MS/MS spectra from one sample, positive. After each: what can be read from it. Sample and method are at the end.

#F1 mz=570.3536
	104.1054:33 <C5H14NO+>
	107.0477:11 <C7H7O+>
	125.0004:17 <C2H6O4P+>
	129.0993:10
	163.0133:11
	166.0871:9
	178.0126:10
	184.0735:100 <C5H15NO4P+>
	192.9717:10
	199.0345:9 <C5H12O6P+>
	319.0020:10
	330.4093:14
	332.9016:10
	339.2071:9 <C19H32O3P+>
	339.2768:11
	347.0000:9
	367.1898:9
	375.3050:10 <C28H39+>
	391.9669:10
	399.4213:11
	419.3401:10
	435.2062:10
	441.9832:9
	445.5342:10
	462.2903:9
	486.2412:10
	552.3527:12
	570.3484:17 <C30H53NO7P+ (precursor)>
Annotation?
[M+H]+ of LPC 22:5, C30H52NO7P (rule-based lipid annotation). RT = 527 s

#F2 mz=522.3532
	124.9998:5 <C2H6O4P+>
	166.0651:5 <C12H8N+>
	184.0728:100 <C5H15NO4P+>
	185.0757:13
	186.0727:6
	229.1281:4
	312.0836:4
	314.7860:4
	317.3157:4
	337.2719:4 <C21H37O3+>
	339.2868:10 <C21H39O3+>
	353.2053:5 <C16H34O6P+>
	397.3675:4 <C25H49O3+>
	406.0430:4
	519.2508:4
Annotation?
Ion formula C26H53NO7P+; adduct and structure open. Class: Glycerophospholipids. Estimated probability 0.99. RT = 531 s

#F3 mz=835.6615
	136.0713:7
	146.9828:17 <C4H4O4P+>
	184.0685:9
	239.2346:14 <C16H31O+>
	301.2094:9
	341.3031:9
	405.2453:7
	426.3163:8
	531.3013:7
	575.5011:19
	576.5038:9
	577.5143:6
	581.3896:6 <C31H59NaO6P+>
	582.4058:9
	649.5182:11
	650.5049:10
	652.5966:74
	653.5973:57
	654.5432:8
	654.6122:10
	773.5132:7
	774.5116:9
	775.4420:7
	775.5197:13
	776.5880:100 <C44H84NNaO6P+ (C3H9N lost)>
	777.5176:7
	777.5889:77 <C43H83N2NaO6P+ (C4H10 lost)>
	835.6583:94 <C47H93N2NaO6P+ (precursor)>
What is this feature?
Lipid SM 42:2;O2 (C47H93N2O6P, [M+Na]+); chains and positions are not fixed. Estimated probability 0.92. RT = 680 s

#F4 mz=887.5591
	131.0825:5
	157.1017:4 <C12H13+>
	159.1142:5
	163.1562:4
	173.1342:6
	175.1064:6
	203.1785:6 <C15H23+>
	213.1638:6 <C16H21+>
	267.2722:6
	268.2881:4
	269.2255:8 <C20H29+>
	270.2317:5
	283.0169:16
	284.0287:4
	341.3037:57 <C21H41O3+>
	342.3060:11
	343.2765:5
	343.2997:5 <C24H39O+>
	603.5308:4 <C39H71O4+>
	604.5395:8
	625.5167:6
	626.5037:6
	626.5390:5
	627.5328:100 <C41H71O4+>
	628.5359:34
	629.5364:9
	630.5358:4
	829.5811:6
Which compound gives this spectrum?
Ion C47H84O13P+, likely [M+H]+ of C47H83O13P; structure open. Estimated probability 0.93. RT = 751 s

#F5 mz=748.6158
	95.0764:4
	125.0020:4
	147.1927:5
	184.0734:100 <C5H15NO4P+>
	185.0731:12
	204.0893:5
	221.1879:4 <C15H25O+>
	249.9926:5
	258.0779:4
	421.2811:5
	426.8058:5
	426.8214:4
	429.4875:4
	554.7015:4
	587.7707:4
	597.4407:5
	605.5561:10
	607.4839:4
	609.5360:4
	622.0397:4
	748.6117:17 <C42H87NO7P+ (precursor)>
Best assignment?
Level 3: PC O-34:0 | C42H86NO7P | [M+H]+. Sum composition; the individual chains are not resolved. RT = 752 s

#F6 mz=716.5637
	93.0689:5 <C7H9+>
	184.0736:11 <C12H10NO+>
	248.2370:4 <C17H30N+>
	252.2688:18 <C17H34N+>
	253.2712:7
	264.2685:100 <C18H34N+>
	265.2715:24
	266.2774:4
	272.2574:9 <C16H34NO2+>
	282.2798:15 <C18H36NO+>
	506.4873:11
	507.5049:4
	518.4878:26 <C34H64NO2+>
	519.4942:11 <C38H63+>
	520.5037:11 <C34H66NO2+>
	536.4999:13 <C34H66NO3+>
	537.5059:9
	698.5556:4 <C40H76NO8+ (H2O lost)>
What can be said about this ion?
Ion C40H78NO9+, likely [M+H]+ of C40H77NO9; structure open. Estimated probability 0.98. RT = 770 s

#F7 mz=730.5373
	86.0966:4 <C5H12N+>
	110.0709:6
	147.0622:5
	182.9614:4
	184.0733:100 <C5H15NO4P+>
	185.0756:11
	239.2295:4
	300.2822:4
	306.0099:5
	339.2837:4
	364.2970:5
	386.2586:5
	396.3208:4 <C20H47NO4P+>
	422.4838:4
	522.5111:6
	544.4896:7
	545.5009:4 <C33H70O3P+>
	554.5276:5 <C38H68NO+>
	591.5738:5
	593.4774:4
	593.5865:7 <C39H77O3+>
	668.4813:7
	668.5150:8
	669.5090:5
	693.9376:5
	727.5550:8
	728.5414:5
	730.5320:14 <C40H77NO8P+ (precursor)>
What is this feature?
Fragments are those of a phosphatidylcholine. Mass fits PC 32:2, C40H76NO8P, as [M+H]+. RT = 777 s

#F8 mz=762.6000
	124.9995:4 <C2H6O4P+>
	184.0727:100 <C5H15NO4P+>
	185.0753:6
	282.2788:10 <C18H36NO+>
	300.2910:7 <C18H38NO2+>
	301.2906:4
	338.2825:4
	564.5329:6 <C36H70NO3+>
	582.5479:20
	583.5450:11 <C40H71O2+>
	600.5521:7 <C36H74NO5+>
	619.6036:5 <C41H79O3+>
	620.6068:5
	621.4821:5 <C34H70O7P+>
	621.6066:5
	622.4828:5 <C33H69NO7P+>
	623.4971:17 <C34H72O7P+>
	624.5026:10
	760.4923:4
Identity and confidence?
Fragments are those of a phosphatidylcholine. Mass fits PC 34:0, C42H84NO8P, as [M+H]+. RT = 780 s

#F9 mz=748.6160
	135.1139:4
	177.1587:4
	184.0744:100 <C12H10NO+>
	185.0715:13
	279.2746:4
	359.2591:4
	361.2743:11 <C23H37O3+>
	362.2792:5
	388.2613:6
	567.5508:5 <C40H71O+>
	584.5422:4
	609.5248:5
	611.4986:5 <C33H72O7P+>
	746.6005:7
Identity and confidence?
Lipid: PC O-34:0 (C42H86NO7P, [M+H]+). RT = 790 s

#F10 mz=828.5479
	95.0240:5
	135.1151:5
	143.0904:5
	146.9815:61 <C2H5NaO4P+>
	184.0729:50
	226.9434:5
	239.2354:7 <C16H31O+>
	313.2671:8
	441.2626:6
	478.3293:6
	500.3049:5
	513.2368:6 <C27H39NaO6P+>
	514.2367:5
	514.2679:7 <C27H42NNaO5P+>
	549.4549:6
	602.4030:5
	623.5013:27
	624.5098:10
	625.5183:7
	645.4830:100
	646.4864:43
	647.4808:9
	760.4846:5 <C41H72NNaO8P+ (C5H8 lost)>
	769.4756:89 <C43H71NaO8P+ (C3H9N lost)>
	770.4758:27 <C42H70NNaO8P+ (C4H10 lost)>
	771.4835:16 <C42H71NNaO8P+•>
	826.6375:7
	828.5464:65 <C46H80NNaO8P+ (precursor)>
What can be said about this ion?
Ion formula C46H80NNaO8P+; adduct and structure open. Class: Glycerophospholipids. Estimated probability 0.98. RT = 798 s

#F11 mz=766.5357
	52.9795:5
	91.0515:6
	97.1025:5
	121.1017:7 <C9H13+>
	123.1124:6
	133.0986:7
	135.1161:7 <C10H15+>
	145.1002:7 <C11H13+>
	157.1028:7
	164.0055:11
	173.1263:7
	184.0730:36 <C5H15NO4P+>
	203.1767:13
	308.2939:6 <C20H38NO+>
	330.2837:8
	339.2874:32 <C21H39O3+>
	340.2871:6
	361.2670:9
	393.3151:6 <C28H41O+>
	623.4864:12
	624.5132:7
	625.5160:100 <C41H69O4+>
	626.5270:36 <C37H73NO4P+>
	627.5186:7
	628.5137:6
	727.4642:6
	763.5117:8
	764.5515:8
Annotation?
Ion formula C43H77NO8P+; adduct and structure open. Estimated probability 0.98. RT = 799 s

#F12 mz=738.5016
	105.0739:15
	120.9661:23
	133.1031:15
	151.1474:19 <C11H19+>
	164.0071:74 <C2H8NNaO4P+>
	184.0715:22
	203.1776:24
	263.2373:24 <C18H31O+>
	263.2606:14
	265.2573:15
	306.2817:41
	313.2700:40
	314.2758:13
	330.2729:21
	339.2841:18 <C19H40NaO3+>
	575.5035:41
	576.5158:15
	597.4836:31
	598.4889:42 <C33H70NNaO4P+>
	599.4998:66 <C37H68NaO4+>
	600.5045:28
	601.5128:100 <C37H70NaO4+>
	602.5129:19
	615.5026:14
	675.4464:15
	695.4630:43 <C37H69NaO8P+ (C2H5N lost)>
	696.4564:18 <C36H68NNaO8P+ (C3H6 lost)>
	738.4927:44
What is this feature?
Ion formula C39H74NNaO8P+; adduct and structure open. Estimated probability 0.96. RT = 801 s

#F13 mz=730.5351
	184.0726:100 <C5H15NO4P+>
	185.0772:6
	337.2738:9 <C21H37O3+>
	339.2914:5
	511.3316:4
	589.5167:35 <C38H69O4+>
	590.5181:16
	591.5290:6
	727.4634:4
	728.4811:5
What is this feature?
Ion formula C40H77NO8P+; adduct and structure open. Estimated probability 0.99. RT = 814 s

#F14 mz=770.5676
	93.0689:7 <C7H9+>
	95.0861:9 <C7H11+>
	131.0879:8
	145.0995:8 <C11H13+>
	153.1235:8
	161.0854:8
	164.0133:9
	184.0740:71
	185.0791:9
	223.1695:9 <C14H23O2+>
	231.0875:9
	267.2667:20 <C18H35O+>
	289.2562:13
	299.3073:10
	341.3033:16 <C21H41O3+>
	348.2283:7
	361.2572:8
	395.3114:9 <C24H43O4+>
	517.2079:9
	603.5220:14
	626.5330:12
	627.5346:26 <C41H71O4+>
	628.5283:17 <C40H70NO4+>
	629.5433:100
	630.5550:43 <C37H77NO4P+>
	631.5637:14 <C41H75O4+>
	724.5033:14 <C41H73O8P+•>
	767.5298:17
Best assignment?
Ion formula C43H81NO8P+; adduct and structure open. Estimated probability 0.98. RT = 845 s

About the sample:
Organism: Mus musculus
MS platform: maXis
Study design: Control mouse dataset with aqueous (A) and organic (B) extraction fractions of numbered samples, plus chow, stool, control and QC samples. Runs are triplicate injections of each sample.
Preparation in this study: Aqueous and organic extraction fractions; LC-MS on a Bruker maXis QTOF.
Extract: aqueous
Data set: Mouse dataset
